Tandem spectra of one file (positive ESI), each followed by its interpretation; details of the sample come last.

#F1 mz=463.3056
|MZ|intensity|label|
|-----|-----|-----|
|55.0551|27|C4H7+|
|57.0342|9|C3H5O+|
|67.0551|85|C5H7+|
|69.0707|28|C5H9+|
|79.0549|68|C6H7+|
|81.0706|100|C6H9+|
|83.0862|19|C6H11+|
|89.0603|11||
|91.0548|80|C7H7+|
|93.0704|70|C7H9+|
|95.0861|43|C7H11+|
|97.0653|12|C6H9O+|
|105.0703|60|C8H9+|
|107.0859|39|C8H11+|
|109.1015|15|C8H13+|
|111.0808|9|C7H11O+|
|117.0702|35|C9H9+|
|119.0858|38|C9H11+|
|121.1015|27|C9H13+|
|129.0700|25|C10H9+|
|131.0858|54|C10H11+|
|133.1015|26|C10H13+|
|135.1167|9|C10H15+|
|143.0855|21|C11H11+|
|145.1011|23|C11H13+|
|149.1327|18|C11H17+|
|155.0857|10|C12H11+|
|157.1014|13|C12H13+|
|159.1169|25|C12H15+|
|171.1169|10|C13H15+|
|343.2632|17|C23H35O2+|
|353.2481|36|C24H33O2+|
|371.2585|44|C24H35O3+ loss of C3H8O3|
|389.2682|42|C24H37O4+ loss of C3H6O2|
|445.2943|58|C27H41O5+ loss of H2O|
|463.3053|56|C27H43O6+ (precursor)|
Call: The ion is C27H43O6+. Energy setting: 27.5.

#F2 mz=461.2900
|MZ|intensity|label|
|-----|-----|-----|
|55.0552|44|C4H7+|
|67.0551|87|C5H7+|
|69.0707|35|C5H9+|
|79.0550|72|C6H7+|
|81.0706|83|C6H9+|
|83.0863|19|C6H11+|
|91.0549|100|C7H7+|
|93.0705|78|C7H9+|
|95.0861|47|C7H11+|
|105.0704|84|C8H9+|
|107.0496|20|C7H7O+|
|107.0861|42|C8H11+|
|109.1016|26|C8H13+|
|113.0002|20||
|117.0703|62|C9H9+|
|119.0859|56|C9H11+|
|121.0651|23|C8H9O+|
|121.1014|23|C9H13+|
|129.0702|60|C10H9+|
|131.0858|81|C10H11+|
|133.1015|28|C10H13+|
|141.0699|17|C11H9+|
|143.0858|48|C11H11+|
|145.0650|21|C10H9O+|
|145.1013|34|C11H13+|
|151.0754|17|C9H11O2+|
|155.0857|35|C12H11+|
|157.1014|34|C12H13+|
|169.1013|24|C13H13+|
|183.1170|17|C14H15+|
|341.2478|21|C23H33O2+|
|351.2318|47|C24H31O2+|
|369.2426|90|C24H33O3+ loss of C3H8O3|
|387.2535|56|C24H35O4+ loss of C3H6O2|
|443.2794|84|C27H39O5+ loss of H2O|
|461.2899|79|C27H41O6+ (precursor)|
Call: The ion is C27H41O6+. Energy setting: 27.5.

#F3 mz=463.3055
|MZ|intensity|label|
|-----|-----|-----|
|55.0551|37|C4H7+|
|67.0551|100|C5H7+|
|69.0707|36|C5H9+|
|79.0550|72|C6H7+|
|81.0706|93|C6H9+|
|83.0863|20|C6H11+|
|91.0548|98|C7H7+|
|93.0704|77|C7H9+|
|95.0861|50|C7H11+|
|97.0653|12|C6H9O+|
|105.0703|83|C8H9+|
|107.0859|39|C8H11+|
|109.1017|15|C8H13+|
|117.0703|50|C9H9+|
|119.0858|55|C9H11+|
|121.0650|13|C8H9O+|
|121.1014|26|C9H13+|
|129.0702|29|C10H9+|
|131.0858|76|C10H11+|
|133.1013|33|C10H13+|
|143.0857|29|C11H11+|
|145.1014|37|C11H13+|
|149.1328|12|C11H17+|
|155.0854|15|C12H11+|
|157.1014|19|C12H13+|
|159.1170|23|C12H15+|
|169.1018|16|C13H13+|
|171.1167|13|C13H15+|
|195.0653|14|C10H11O4+|
|335.2360|15||
|343.2631|19|C23H35O2+|
|353.2476|45|C24H33O2+|
|371.2581|61|C24H35O3+ loss of C3H8O3|
|389.2690|58|C24H37O4+ loss of C3H6O2|
|445.2934|70||
|463.3044|39|C27H43O6+ (precursor)|
Call: The ion is C27H43O6+. Energy setting: 27.5.

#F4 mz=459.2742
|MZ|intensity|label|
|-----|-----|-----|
|55.0551|16|C4H7+|
|67.0552|23|C5H7+|
|69.0707|12|C5H9+|
|79.0549|20|C6H7+|
|81.0342|20|C5H5O+|
|81.0706|27|C6H9+|
|91.0549|19|C7H7+|
|93.0705|19|C7H9+|
|95.0497|16|C6H7O+|
|95.0861|16|C7H11+|
|105.0703|21|C8H9+|
|107.0862|11|C8H11+|
|117.0704|15|C9H9+|
|119.0860|13|C9H11+|
|129.0701|26|C10H9+|
|131.0858|20|C10H11+|
|139.0390|23|C7H7O3+|
|141.0699|15|C11H9+|
|143.0857|24|C11H11+|
|145.1012|14|C11H13+|
|155.0855|23|C12H11+|
|157.1013|14|C12H13+|
|165.0913|23|C10H13O2+|
|167.0855|17|C13H11+|
|169.1013|22|C13H13+|
|171.1167|12|C13H15+|
|181.1010|19|C14H13+|
|183.1170|15|C14H15+|
|195.0807|13|C14H11O+|
|195.1167|15|C15H15+|
|209.0957|11|C15H13O+|
|349.2159|22|C24H29O2+|
|367.2272|40|C24H31O3+ loss of C3H8O3|
|385.2381|14|C24H33O4+ loss of C3H6O2|
|441.2638|100|C27H37O5+ loss of H2O|
|459.2737|68|C27H39O6+ (precursor)|
Call: The ion is C27H39O6+. Energy setting: 27.5.

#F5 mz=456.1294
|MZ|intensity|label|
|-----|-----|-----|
|121.0651|8|C8H9O+|
|139.0391|3||
|153.0184|3||
|157.0497|6|C7H9O4+|
|167.0340|100|C8H7O4+|
|319.0450|13|C15H11O8+|
Call: Precursor ion composition C23H22NO9+; no structure assigned. Energy setting: 27.5.

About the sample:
Organism listed for the study: Calliandra haematocephala
Acquired on: Q Exactive
Data set: Reference metabolome of Calliandra haematocephala, several tissues, redundant spectra removed
